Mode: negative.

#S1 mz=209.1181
m_z: 209.1181, int: 100, annotation: C12H17O3- (precursor); m_z: 124.0401, int: 4; m_z: 122.0325, int: 3; m_z: 121.0295, int: 87, annotation: C7H5O2- (loss of C5H12O); m_z: 93.0344, int: 3; m_z: 92.9983, int: 2; m_z: 61.9883, int: 19; m_z: 59.0137, int: 3
Annotation: Ion formula C12H17O3-; adduct and structure open. Energy setting: 27.5.

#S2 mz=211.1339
m_z: 211.1338, int: 100, annotation: C12H19O3- (precursor); m_z: 193.1232, int: 3, annotation: C12H17O2- (loss of H2O); m_z: 183.1388, int: 13, annotation: C11H19O2- (loss of CO); m_z: 167.1438, int: 1, annotation: C11H19O- (loss of CO2); m_z: 167.1077, int: 1, annotation: C10H15O2- (loss of C2H4O); m_z: 165.1283, int: 1; m_z: 155.1073, int: 1, annotation: C9H15O2- (loss of C3H4O)
Annotation: Ion formula C12H19O3-; adduct and structure open. Likely class: Fatty Acyls. Energy setting: 27.5.

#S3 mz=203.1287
m_z: 203.1287, int: 100, annotation: C10H19O4- (precursor); m_z: 185.1181, int: 1; m_z: 158.1266, int: 1; m_z: 157.1234, int: 44, annotation: C9H17O2- (loss of CH2O2); m_z: 155.1078, int: 6, annotation: C9H15O2- (loss of CH4O2); m_z: 127.1129, int: 10, annotation: C8H15O- (loss of C2H4O3)
Annotation: Ion formula C10H19O4-; adduct and structure open. Energy setting: 27.5.

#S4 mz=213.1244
m_z: 213.1244, int: 100, annotation: C10H17N2O3- (precursor); m_z: 195.1137, int: 20, annotation: C10H15N2O2- (loss of H2O); m_z: 169.1346, int: 13, annotation: C9H17N2O- (loss of CO2); m_z: 167.1194, int: 2; m_z: 138.0924, int: 2; m_z: 128.0354, int: 83, annotation: C5H6NO3- (loss of C5H11N); m_z: 127.0512, int: 9, annotation: C5H7N2O2- (loss of C5H10O); m_z: 126.0926, int: 2; m_z: 101.0721, int: 6, annotation: C4H9N2O- (loss of C6H8O2); m_z: 86.0249, int: 5, annotation: C3H4NO2- (loss of C7H13NO)
m_z: 84.0454, int: 12, annotation: C4H6NO- (loss of C6H11NO2); m_z: 82.0298, int: 9, annotation: C4H4NO- (loss of C6H13NO2); m_z: 74.0247, int: 11, annotation: C2H4NO2- (loss of C8H13NO); m_z: 72.0091, int: 5, annotation: C2H2NO2- (loss of C8H15NO); m_z: 58.0297, int: 2
Annotation: C10H17N2O3-; most likely C10H18N2O3 as [M-H]-. No structure assigned. Likely class: Carboxylic acids and derivatives. Energy setting: 27.5.
Ranked candidates for C10H18N2O3 [M-H]-: 2-amino-5-(cyclopentylamino)-5-oxopentanoic acid, NC(CCC(=O)NC1CCCC1)C(=O)O, p=0.32 | something else, p=0.68

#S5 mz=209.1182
m_z: 209.1181, int: 100, annotation: C12H17O3- (precursor); m_z: 191.1077, int: 7, annotation: C12H15O2- (loss of H2O); m_z: 165.1286, int: 4, annotation: C11H17O- (loss of CO2); m_z: 163.1127, int: 8, annotation: C11H15O- (loss of CH2O2); m_z: 135.0813, int: 2; m_z: 125.0972, int: 22, annotation: C8H13O- (loss of C4H4O2); m_z: 124.0404, int: 3; m_z: 123.0816, int: 2; m_z: 121.0296, int: 68, annotation: C7H5O2- (loss of C5H12O); m_z: 97.0657, int: 4, annotation: C6H9O- (loss of C6H8O2)
m_z: 93.0345, int: 3, annotation: C6H5O- (loss of C6H12O2); m_z: 92.9982, int: 2; m_z: 85.0296, int: 2; m_z: 83.0502, int: 3, annotation: C5H7O- (loss of C7H10O2); m_z: 83.0138, int: 23, annotation: C4H3O2- (loss of C8H14O); m_z: 81.0346, int: 4, annotation: C5H5O- (loss of C7H12O2); m_z: 61.9883, int: 5; m_z: 55.0188, int: 2
Annotation: Ion formula C12H17O3-; adduct and structure open. Energy setting: 27.5.

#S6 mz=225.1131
m_z: 225.1131, int: 100, annotation: C12H17O4- (precursor); m_z: 208.1057, int: 2; m_z: 207.1024, int: 65, annotation: C12H15O3- (loss of H2O); m_z: 181.1233, int: 31, annotation: C11H17O2- (loss of CO2); m_z: 163.1128, int: 11, annotation: C11H15O- (loss of CH2O3); m_z: 142.0274, int: 4; m_z: 137.0243, int: 1, annotation: C7H5O3- (loss of C5H12O); m_z: 136.0527, int: 2; m_z: 135.0812, int: 2, annotation: C9H11O- (loss of C3H6O3); m_z: 125.0970, int: 1, annotation: C8H13O- (loss of C4H4O3)
m_z: 110.0371, int: 4; m_z: 109.0659, int: 2, annotation: C7H9O- (loss of C5H8O3); m_z: 99.0087, int: 3; m_z: 97.0295, int: 10, annotation: C5H5O2- (loss of C7H12O2); m_z: 93.0347, int: 5; m_z: 61.9883, int: 7; m_z: 59.0137, int: 4, annotation: C2H3O2- (loss of C10H14O2)
Annotation: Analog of 5-(4-methyl-5-oxo-2H-furan-3-yl)pentanoic acid (CC1=C(CCCCC(=O)O)COC1=O); mass difference +28.0313, +C2H4. That gives C12H18O4 ([M-H]-). Treat the relationship as a lead only. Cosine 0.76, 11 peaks. Energy setting: 27.5.

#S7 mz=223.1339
m_z: 223.1338, int: 100, annotation: C13H19O3- (precursor); m_z: 208.0381, int: 2; m_z: 205.1233, int: 19, annotation: C13H17O2- (loss of H2O); m_z: 195.1389, int: 26, annotation: C12H19O2- (loss of CO); m_z: 194.9933, int: 2; m_z: 179.1441, int: 9, annotation: C12H19O- (loss of CO2); m_z: 179.1078, int: 3, annotation: C11H15O2- (loss of C2H4O); m_z: 167.1076, int: 9, annotation: C10H15O2- (loss of C3H4O); m_z: 166.0638, int: 4, annotation: C9H10O3-•; m_z: 149.0969, int: 1, annotation: C10H13O- (loss of C3H6O2)
m_z: 109.0659, int: 1, annotation: C7H9O- (loss of C6H10O2); m_z: 107.0139, int: 6; m_z: 85.0658, int: 1, annotation: C5H9O- (loss of C8H10O2); m_z: 71.0501, int: 2, annotation: C4H7O- (loss of C9H12O2); m_z: 69.0347, int: 5, annotation: C4H5O- (loss of C9H14O2); m_z: 61.9883, int: 9; m_z: 59.0138, int: 9, annotation: C2H3O2- (loss of C11H16O); m_z: 57.0344, int: 1, annotation: C3H5O- (loss of C10H14O2)
Annotation: Ion formula C13H19O3-; adduct and structure open. Likely class: Fatty Acyls. Energy setting: 27.5.

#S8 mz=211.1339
m_z: 211.1337, int: 100, annotation: C12H19O3- (precursor); m_z: 193.1230, int: 4, annotation: C12H17O2- (loss of H2O); m_z: 183.1388, int: 14, annotation: C11H19O2- (loss of CO); m_z: 167.1444, int: 1, annotation: C11H19O- (loss of CO2); m_z: 167.1078, int: 1; m_z: 165.1290, int: 1, annotation: C11H17O- (loss of CH2O2)
Annotation: Ion formula C12H19O3-; adduct and structure open. Likely class: Fatty Acyls. Energy setting: 27.5.

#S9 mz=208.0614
m_z: 208.0612, int: 40, annotation: C10H10NO4- (precursor); m_z: 190.0509, int: 100, annotation: C10H8NO3- (loss of H2O); m_z: 181.0140, int: 3; m_z: 164.0713, int: 4; m_z: 162.0558, int: 9, annotation: C9H8NO2- (loss of CH2O2); m_z: 147.0452, int: 71, annotation: C9H7O2- (loss of CH3NO2); m_z: 146.0611, int: 12, annotation: C9H8NO- (loss of CH2O3); m_z: 135.0449, int: 3; m_z: 121.0296, int: 11, annotation: C7H5O2- (loss of C3H5NO2); m_z: 118.0663, int: 17, annotation: C8H8N- (loss of C2H2O4)
m_z: 116.0507, int: 3; m_z: 94.0295, int: 3; m_z: 93.0343, int: 3; m_z: 91.0552, int: 7, annotation: C7H7- (loss of C3H3NO4); m_z: 85.0297, int: 8, annotation: C4H5O2- (loss of C6H5NO2); m_z: 72.0089, int: 4; m_z: 70.9790, int: 3; m_z: 59.0138, int: 9, annotation: C2H3O2- (loss of C8H7NO2)
Annotation: Ion formula C10H10NO4-; adduct and structure open. Likely class: Carboxylic acids and derivatives. Energy setting: 27.5.

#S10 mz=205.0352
m_z: 154.9988, int: 13; m_z: 145.0141, int: 22, annotation: C5H5O5- (loss of C2H4O2); m_z: 142.9986, int: 25, annotation: C5H3O5- (loss of C2H6O2); m_z: 129.0194, int: 20, annotation: C5H5O4- (loss of C2H4O3); m_z: 124.9881, int: 17; m_z: 117.0195, int: 14, annotation: C4H5O4- (loss of C3H4O3); m_z: 115.0037, int: 100, annotation: C4H3O4- (loss of C3H6O3); m_z: 112.9881, int: 42, annotation: C4HO4- (loss of C3H8O3); m_z: 111.0086, int: 15, annotation: C5H3O3- (loss of C2H6O4); m_z: 99.0088, int: 46, annotation: C4H3O3- (loss of C3H6O4)
m_z: 87.0088, int: 49, annotation: C3H3O3- (loss of C4H6O4); m_z: 83.0139, int: 13, annotation: C4H3O2- (loss of C3H6O5); m_z: 75.0086, int: 33, annotation: C2H3O3- (loss of C5H6O4); m_z: 73.0294, int: 11, annotation: C3H5O2- (loss of C4H4O5); m_z: 72.9931, int: 45, annotation: C2HO3- (loss of C5H8O4); m_z: 71.0138, int: 94, annotation: C3H3O2- (loss of C4H6O5); m_z: 68.9980, int: 10, annotation: C3HO2- (loss of C4H8O5); m_z: 59.0138, int: 85, annotation: C2H3O2- (loss of C5H6O5)
Annotation: Ion formula C7H9O7-; adduct and structure open. Energy setting: 27.5.

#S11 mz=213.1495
m_z: 213.1495, int: 100, annotation: C12H21O3- (precursor); m_z: 211.1336, int: 1; m_z: 196.1425, int: 1; m_z: 195.1389, int: 22, annotation: C12H19O2- (loss of H2O); m_z: 184.1423, int: 1; m_z: 183.1389, int: 26, annotation: C11H19O2- (loss of CH2O)
Annotation: Ion formula C12H21O3-; adduct and structure open. Energy setting: 27.5.

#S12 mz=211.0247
m_z: 211.0247, int: 94, annotation: C9H7O6- (precursor); m_z: 167.0349, int: 100, annotation: C8H7O4- (loss of CO2); m_z: 152.0114, int: 13, annotation: C7H4O4-•; m_z: 151.0036, int: 22; m_z: 139.0401, int: 47, annotation: C7H7O3- (loss of C2O3); m_z: 137.0242, int: 12, annotation: C7H5O3- (loss of C2H2O3); m_z: 135.0088, int: 43; m_z: 124.0166, int: 82, annotation: C6H4O3-•; m_z: 123.0452, int: 32, annotation: C7H7O2- (loss of C2O4); m_z: 107.0139, int: 8
m_z: 105.0345, int: 25, annotation: C7H5O- (loss of C2H2O5); m_z: 97.0294, int: 22, annotation: C5H5O2- (loss of C4H2O4); m_z: 95.0502, int: 25, annotation: C6H7O- (loss of C3O5); m_z: 83.0138, int: 21, annotation: C4H3O2- (loss of C5H4O4); m_z: 81.0345, int: 68, annotation: C5H5O- (loss of C4H2O5); m_z: 67.0189, int: 6, annotation: C4H3O- (loss of C5H4O5); m_z: 65.0032, int: 17, annotation: C4HO- (loss of C5H6O5); m_z: 63.0239, int: 52, annotation: C5H3- (loss of C4H4O6)
Annotation: Ion formula C9H7O6-; adduct and structure open. Energy setting: 27.5.

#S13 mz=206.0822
m_z: 206.0821, int: 39, annotation: C11H12NO3- (precursor); m_z: 165.0752, int: 3; m_z: 164.0715, int: 100, annotation: C9H10NO2- (loss of C2H2O); m_z: 147.0451, int: 38, annotation: C9H7O2- (loss of C2H5NO); m_z: 91.0553, int: 13, annotation: C7H7- (loss of C4H5NO3); m_z: 72.0091, int: 5, annotation: C2H2NO2- (loss of C9H10O); m_z: 70.0298, int: 14, annotation: C3H4NO- (loss of C8H8O2); m_z: 58.0297, int: 35, annotation: C2H4NO- (loss of C9H8O2)
Annotation: Putatively N-acetylphenylalanine (C11H13NO3, [M-H]-): CC(=O)NC(Cc1ccccc1)C(=O)O. Belongs to Organic acids and derivatives > Carboxylic acids and derivatives. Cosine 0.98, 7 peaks. Energy setting: 27.5.

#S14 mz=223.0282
m_z: 223.0282, int: 100, annotation: C7H11O6S- (precursor); m_z: 208.0374, int: 1; m_z: 206.9968, int: 5, annotation: C6H7O6S- (loss of CH4); m_z: 193.0138, int: 1; m_z: 176.9828, int: 1; m_z: 150.9888, int: 1; m_z: 149.0095, int: 11, annotation: C4H5O6- (loss of C3H6S); m_z: 107.0141, int: 1; m_z: 96.9602, int: 1, annotation: HO4S- (loss of C7H10O2); m_z: 93.0014, int: 4, annotation: C2H5O2S- (loss of C5H6O4)
m_z: 75.9621, int: 1; m_z: 74.9907, int: 16, annotation: C2H3OS- (loss of C5H8O5); m_z: 61.9883, int: 1; m_z: 59.9673, int: 1; m_z: 59.0137, int: 1, annotation: C2H3O2- (loss of C5H8O4S)
Annotation: C7H11O6S- fits the precursor and fragments; [M-H]- of C7H12O6S. Structure not assigned. Energy setting: 27.5.

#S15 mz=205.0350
m_z: 205.0350, int: 26, annotation: C7H9O7- (precursor); m_z: 154.9988, int: 15; m_z: 145.0142, int: 27, annotation: C5H5O5- (loss of C2H4O2); m_z: 142.9985, int: 23, annotation: C5H3O5- (loss of C2H6O2); m_z: 129.0193, int: 14, annotation: C5H5O4- (loss of C2H4O3); m_z: 125.0244, int: 57, annotation: C6H5O3- (loss of CH4O4); m_z: 117.0193, int: 14, annotation: C4H5O4- (loss of C3H4O3); m_z: 115.0036, int: 100, annotation: C4H3O4- (loss of C3H6O3); m_z: 112.9881, int: 32, annotation: C4HO4- (loss of C3H8O3); m_z: 111.0088, int: 62, annotation: C5H3O3- (loss of C2H6O4)
m_z: 101.0243, int: 24, annotation: C4H5O3- (loss of C3H4O4); m_z: 99.0451, int: 18, annotation: C5H7O2- (loss of C2H2O5); m_z: 99.0088, int: 37, annotation: C4H3O3- (loss of C3H6O4); m_z: 87.0087, int: 69, annotation: C3H3O3- (loss of C4H6O4); m_z: 75.0087, int: 32, annotation: C2H3O3- (loss of C5H6O4); m_z: 72.9930, int: 47, annotation: C2HO3- (loss of C5H8O4); m_z: 71.0138, int: 79, annotation: C3H3O2- (loss of C4H6O5); m_z: 59.0138, int: 79, annotation: C2H3O2- (loss of C5H6O5)
Annotation: Ion formula C7H9O7-; adduct and structure open. Energy setting: 27.5.

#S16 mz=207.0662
m_z: 207.0660, int: 23, annotation: C11H11O4- (precursor); m_z: 193.0460, int: 3; m_z: 192.0427, int: 100, annotation: C10H8O4-•; m_z: 177.0192, int: 13, annotation: C9H5O4- (loss of C2H6); m_z: 164.0479, int: 3; m_z: 149.0243, int: 2, annotation: C8H5O3- (loss of C3H6O); m_z: 133.0295, int: 34, annotation: C8H5O2- (loss of C3H6O2); m_z: 105.0346, int: 4, annotation: C7H5O- (loss of C4H6O3); m_z: 59.0138, int: 5
Annotation: [M-H]- of Methyl ferulate (C11H12O4); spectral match. COC(=O)C=Cc1ccc(O)c(OC)c1. Class: Phenylpropanoids and polyketides / Cinnamic acids and derivatives. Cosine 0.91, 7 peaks. Energy setting: 27.5.

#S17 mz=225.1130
m_z: 225.1127, int: 5, annotation: C12H17O4- (precursor); m_z: 184.1055, int: 3; m_z: 183.1025, int: 100, annotation: C10H15O3- (loss of C2H2O); m_z: 165.0919, int: 26, annotation: C10H13O2- (loss of C2H4O2); m_z: 137.0972, int: 18, annotation: C9H13O- (loss of C3H4O3); m_z: 137.0246, int: 2; m_z: 121.1022, int: 27, annotation: C9H13- (loss of C3H4O4); m_z: 119.0864, int: 2; m_z: 93.0347, int: 5, annotation: C6H5O- (loss of C6H12O3); m_z: 72.9930, int: 5, annotation: C2HO3- (loss of C10H16O)
m_z: 61.9883, int: 8; m_z: 59.0138, int: 70, annotation: C2H3O2- (loss of C10H14O2)
Annotation: Ion formula C12H17O4-; adduct and structure open. Energy setting: 27.5.

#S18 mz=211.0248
m_z: 211.0246, int: 16, annotation: C9H7O6- (precursor); m_z: 183.0297, int: 30, annotation: C8H7O5- (loss of CO); m_z: 167.0349, int: 15, annotation: C8H7O4- (loss of CO2); m_z: 167.0171, int: 3; m_z: 151.0036, int: 2; m_z: 140.0433, int: 2; m_z: 139.0401, int: 100, annotation: C7H7O3- (loss of C2O3); m_z: 135.0091, int: 3; m_z: 107.0139, int: 43; m_z: 83.0138, int: 87, annotation: C4H3O2- (loss of C5H4O4)
m_z: 65.0032, int: 16, annotation: C4HO- (loss of C5H6O5)
Annotation: C9H7O6-; most likely C9H8O6 as [M-H]-. No structure assigned. Energy setting: 27.5.
Ranked candidates for C9H8O6 [M-H]-: 3-(4-methoxy-6-oxopyran-2-yl)-2-oxopropanoic acid, COc1cc(CC(=O)C(=O)O)oc(=O)c1, p=0.16 | 3-(5-methoxycarbonylfuran-2-yl)-2-oxopropanoic acid, COC(=O)c1ccc(CC(=O)C(=O)O)o1, p=0.10 | COC(=O)C1=C(O)C(=O)OC1=CC(C)=O, p=0.09 | 2-(4-methoxycarbonyl-5-methylfuran-2-yl)-2-oxoacetic acid, COC(=O)c1cc(C(=O)C(=O)O)oc1C, p=0.06 | something else, p=0.59

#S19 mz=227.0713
m_z: 227.0712, int: 100, annotation: C14H11O3- (precursor); m_z: 225.0556, int: 2; m_z: 212.0480, int: 3, annotation: C13H8O3-•; m_z: 210.0682, int: 5, annotation: C14H10O2-•; m_z: 209.0608, int: 3, annotation: C14H9O2- (loss of H2O); m_z: 208.0527, int: 1, annotation: C14H8O2-•; m_z: 199.0763, int: 4, annotation: C13H11O2- (loss of CO); m_z: 197.0612, int: 1, annotation: C13H9O2- (loss of CH2O); m_z: 185.0607, int: 5, annotation: C12H9O2- (loss of C2H2O); m_z: 184.0524, int: 1, annotation: C12H8O2-•
m_z: 183.1388, int: 2; m_z: 183.0453, int: 1, annotation: C12H7O2- (loss of C2H4O); m_z: 181.0653, int: 1, annotation: C13H9O- (loss of CH2O2); m_z: 171.0817, int: 1, annotation: C12H11O- (loss of C2O2); m_z: 121.0295, int: 3, annotation: C7H5O2- (loss of C7H6O); m_z: 119.0501, int: 2, annotation: C8H7O- (loss of C6H4O2); m_z: 112.9884, int: 2; m_z: 93.0346, int: 2, annotation: C6H5O- (loss of C8H6O2)
Annotation: Ion formula C14H11O3-; adduct and structure open. Energy setting: 27.5.

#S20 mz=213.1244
m_z: 213.1243, int: 100, annotation: C10H17N2O3- (precursor); m_z: 195.1137, int: 21, annotation: C10H15N2O2- (loss of H2O); m_z: 169.1346, int: 11, annotation: C9H17N2O- (loss of CO2); m_z: 167.1189, int: 2; m_z: 138.0926, int: 3; m_z: 128.0354, int: 80, annotation: C5H6NO3- (loss of C5H11N); m_z: 127.0513, int: 9, annotation: C5H7N2O2- (loss of C5H10O); m_z: 126.0924, int: 2; m_z: 101.0720, int: 7, annotation: C4H9N2O- (loss of C6H8O2); m_z: 98.0247, int: 2
m_z: 96.9697, int: 2; m_z: 86.0248, int: 6, annotation: C3H4NO2- (loss of C7H13NO); m_z: 84.0455, int: 9, annotation: C4H6NO- (loss of C6H11NO2); m_z: 82.0298, int: 9, annotation: C4H4NO- (loss of C6H13NO2); m_z: 74.0247, int: 10, annotation: C2H4NO2- (loss of C8H13NO); m_z: 72.0091, int: 4, annotation: C2H2NO2- (loss of C8H15NO); m_z: 69.9963, int: 2; m_z: 58.0297, int: 2
Annotation: C10H17N2O3-; most likely C10H18N2O3 as [M-H]-. No structure assigned. Likely class: Carboxylic acids and derivatives. Energy setting: 27.5.
Ranked candidates for C10H18N2O3 [M-H]-: 2-amino-5-(cyclopentylamino)-5-oxopentanoic acid, NC(CCC(=O)NC1CCCC1)C(=O)O, p=0.32 | something else, p=0.68

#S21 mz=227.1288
m_z: 227.1286, int: 100, annotation: C12H19O4- (precursor); m_z: 209.1382, int: 2; m_z: 209.1181, int: 38, annotation: C12H17O3- (loss of H2O); m_z: 199.1339, int: 3, annotation: C11H19O3- (loss of CO); m_z: 184.1417, int: 2; m_z: 183.1389, int: 43, annotation: C11H19O2- (loss of CO2); m_z: 165.1284, int: 28, annotation: C11H17O- (loss of CH2O3); m_z: 154.9987, int: 3; m_z: 112.9880, int: 6, annotation: C4HO4- (loss of C8H18); m_z: 111.0811, int: 3, annotation: C7H11O- (loss of C5H8O3)
m_z: 111.0088, int: 5, annotation: C5H3O3- (loss of C7H16O); m_z: 97.0660, int: 2, annotation: C6H9O- (loss of C6H10O3); m_z: 84.0217, int: 2; m_z: 83.0500, int: 2, annotation: C5H7O- (loss of C7H12O3); m_z: 83.0139, int: 3, annotation: C4H3O2- (loss of C8H16O2); m_z: 71.0135, int: 2, annotation: C3H3O2- (loss of C9H16O2); m_z: 59.0137, int: 2, annotation: C2H3O2- (loss of C10H16O2); m_z: 57.0344, int: 2, annotation: C3H5O- (loss of C9H14O3)
Annotation: Ion formula C12H19O4-; adduct and structure open. Energy setting: 27.5.

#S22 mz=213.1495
m_z: 213.1494, int: 100, annotation: C12H21O3- (precursor); m_z: 211.1338, int: 1; m_z: 196.1422, int: 1; m_z: 195.1389, int: 20, annotation: C12H19O2- (loss of H2O); m_z: 184.1424, int: 1; m_z: 183.1389, int: 25, annotation: C11H19O2- (loss of CH2O); m_z: 107.0138, int: 1; m_z: 59.0136, int: 1, annotation: C2H3O2- (loss of C10H18O)
Annotation: Ion formula C12H21O3-; adduct and structure open. Energy setting: 27.5.

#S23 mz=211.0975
m_z: 211.0974, int: 30, annotation: C11H15O4- (precursor); m_z: 193.0868, int: 32, annotation: C11H13O3- (loss of H2O); m_z: 181.0869, int: 16, annotation: C10H13O3- (loss of CH2O); m_z: 165.0919, int: 33, annotation: C10H13O2- (loss of CH2O2); m_z: 164.9829, int: 13; m_z: 153.0920, int: 12, annotation: C9H13O2- (loss of C2H2O2); m_z: 151.0764, int: 100, annotation: C9H11O2- (loss of C2H4O2); m_z: 151.0035, int: 20; m_z: 150.0323, int: 8; m_z: 136.0530, int: 10
m_z: 125.0972, int: 11, annotation: C8H13O- (loss of C3H2O3); m_z: 123.0816, int: 49, annotation: C8H11O- (loss of C3H4O3); m_z: 108.0217, int: 64, annotation: C6H4O2-•; m_z: 107.0140, int: 6; m_z: 83.0138, int: 30, annotation: C4H3O2- (loss of C7H12O2); m_z: 81.0345, int: 17, annotation: C5H5O- (loss of C6H10O3); m_z: 65.0032, int: 5, annotation: C4HO- (loss of C7H14O3); m_z: 59.0138, int: 9, annotation: C2H3O2- (loss of C9H12O2)
Annotation: Ion formula C11H15O4-; adduct and structure open. Energy setting: 27.5.

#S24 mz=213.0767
m_z: 213.0766, int: 94, annotation: C10H13O5- (precursor); m_z: 169.0143, int: 38, annotation: C7H5O5- (loss of C3H8); m_z: 167.0715, int: 15, annotation: C9H11O3- (loss of CH2O2); m_z: 155.0714, int: 67, annotation: C8H11O3- (loss of C2H2O2); m_z: 151.0765, int: 26, annotation: C9H11O2- (loss of CH2O3); m_z: 141.0919, int: 19, annotation: C8H13O2- (loss of C2O3); m_z: 141.0193, int: 22, annotation: C6H5O4- (loss of C4H8O); m_z: 139.0765, int: 60, annotation: C8H11O2- (loss of C2H2O3); m_z: 125.0608, int: 18, annotation: C7H9O2- (loss of C3H4O3); m_z: 115.0038, int: 24, annotation: C4H3O4- (loss of C6H10O)
m_z: 111.0815, int: 46, annotation: C7H11O- (loss of C3H2O4); m_z: 107.0138, int: 26; m_z: 97.0295, int: 17, annotation: C5H5O2- (loss of C5H8O3); m_z: 87.0087, int: 19, annotation: C3H3O3- (loss of C7H10O2); m_z: 83.0138, int: 26, annotation: C4H3O2- (loss of C6H10O3); m_z: 71.0138, int: 100, annotation: C3H3O2- (loss of C7H10O3); m_z: 69.0346, int: 29, annotation: C4H5O- (loss of C6H8O4); m_z: 59.0138, int: 30, annotation: C2H3O2- (loss of C8H10O3)
Annotation: Ion formula C10H13O5-; adduct and structure open. Energy setting: 27.5.

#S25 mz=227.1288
m_z: 227.1287, int: 6, annotation: C12H19O4- (precursor); m_z: 210.1218, int: 3; m_z: 209.1181, int: 100, annotation: C12H17O3- (loss of H2O); m_z: 183.1397, int: 2; m_z: 165.1285, int: 4, annotation: C11H17O- (loss of CH2O3); m_z: 163.1126, int: 6, annotation: C11H15O- (loss of CH2O2 + H2O); m_z: 84.0217, int: 4; m_z: 83.0503, int: 7, annotation: C5H7O- (loss of C7H12O3); m_z: 80.0269, int: 2
Annotation: Ion formula C12H19O4-; adduct and structure open. Energy setting: 27.5.

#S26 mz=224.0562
m_z: 224.0563, int: 49, annotation: C10H10NO5- (precursor); m_z: 183.0495, int: 2; m_z: 182.0457, int: 100, annotation: C8H8NO4- (loss of C2H2O); m_z: 180.0665, int: 2; m_z: 140.0353, int: 16, annotation: C6H6NO3- (loss of C4H4O2); m_z: 138.0561, int: 19, annotation: C7H8NO2- (loss of C3H2O3); m_z: 98.0247, int: 8, annotation: C4H4NO2- (loss of C6H6O3); m_z: 96.0456, int: 6, annotation: C5H6NO- (loss of C5H4O4); m_z: 83.0139, int: 3; m_z: 81.0345, int: 3
Annotation: C10H10NO5-; most likely C10H11NO5 as [M-H]-. No structure assigned. Energy setting: 27.5.

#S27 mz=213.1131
m_z: 213.1131, int: 100, annotation: C11H17O4- (precursor); m_z: 195.1381, int: 3; m_z: 183.1384, int: 4; m_z: 169.1233, int: 6, annotation: C10H17O2- (loss of CO2); m_z: 155.0716, int: 5, annotation: C8H11O3- (loss of C3H6O); m_z: 151.1127, int: 11, annotation: C10H15O- (loss of CH2O3); m_z: 151.0764, int: 4, annotation: C9H11O2- (loss of C2H6O2); m_z: 139.1128, int: 57, annotation: C9H15O- (loss of C2H2O3); m_z: 139.0764, int: 3, annotation: C8H11O2- (loss of C3H6O2); m_z: 137.0971, int: 8, annotation: C9H13O- (loss of C2H4O3)
m_z: 125.0975, int: 5, annotation: C8H13O- (loss of C3H4O3); m_z: 123.0815, int: 35, annotation: C8H11O- (loss of C3H6O3); m_z: 111.0815, int: 11, annotation: C7H11O- (loss of C4H6O3); m_z: 108.0218, int: 3; m_z: 107.0140, int: 8; m_z: 71.0139, int: 5, annotation: C3H3O2- (loss of C8H14O2); m_z: 59.0138, int: 10, annotation: C2H3O2- (loss of C9H14O2); m_z: 57.0344, int: 3, annotation: C3H5O- (loss of C8H12O3)
Annotation: C11H17O4-; most likely C11H18O4 as [M-H]-. No structure assigned. Energy setting: 27.5.

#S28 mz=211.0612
m_z: 211.0584, int: 3; m_z: 167.0349, int: 16, annotation: C8H7O4- (loss of C2H4O); m_z: 139.0400, int: 5, annotation: C7H7O3- (loss of C3H4O2); m_z: 137.0244, int: 100, annotation: C7H5O3- (loss of C3H6O2); m_z: 135.0089, int: 3; m_z: 124.0166, int: 4; m_z: 123.0452, int: 4; m_z: 111.0449, int: 3; m_z: 95.0503, int: 5, annotation: C6H7O- (loss of C4H4O4); m_z: 83.0501, int: 3
m_z: 83.0138, int: 2; m_z: 81.0345, int: 4; m_z: 63.0240, int: 3
Annotation: Ion formula C10H11O5-; adduct and structure open. Energy setting: 27.5.

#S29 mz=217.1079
m_z: 217.1077, int: 5, annotation: C10H17O5- (precursor); m_z: 202.0269, int: 5; m_z: 176.1006, int: 4; m_z: 175.0975, int: 100, annotation: C8H15O4- (loss of C2H2O); m_z: 174.0323, int: 3; m_z: 157.0870, int: 14, annotation: C8H13O3- (loss of C2H4O2); m_z: 129.0922, int: 19, annotation: C7H13O2- (loss of C3H4O3); m_z: 99.0816, int: 5, annotation: C6H11O- (loss of C4H6O4); m_z: 59.0138, int: 48, annotation: C2H3O2- (loss of C8H14O3)
Annotation: Ion formula C10H17O5-; adduct and structure open. Energy setting: 27.5.

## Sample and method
Study organism: Pleuropterus multiflorus
Acquired on: Q Exactive
Dataset: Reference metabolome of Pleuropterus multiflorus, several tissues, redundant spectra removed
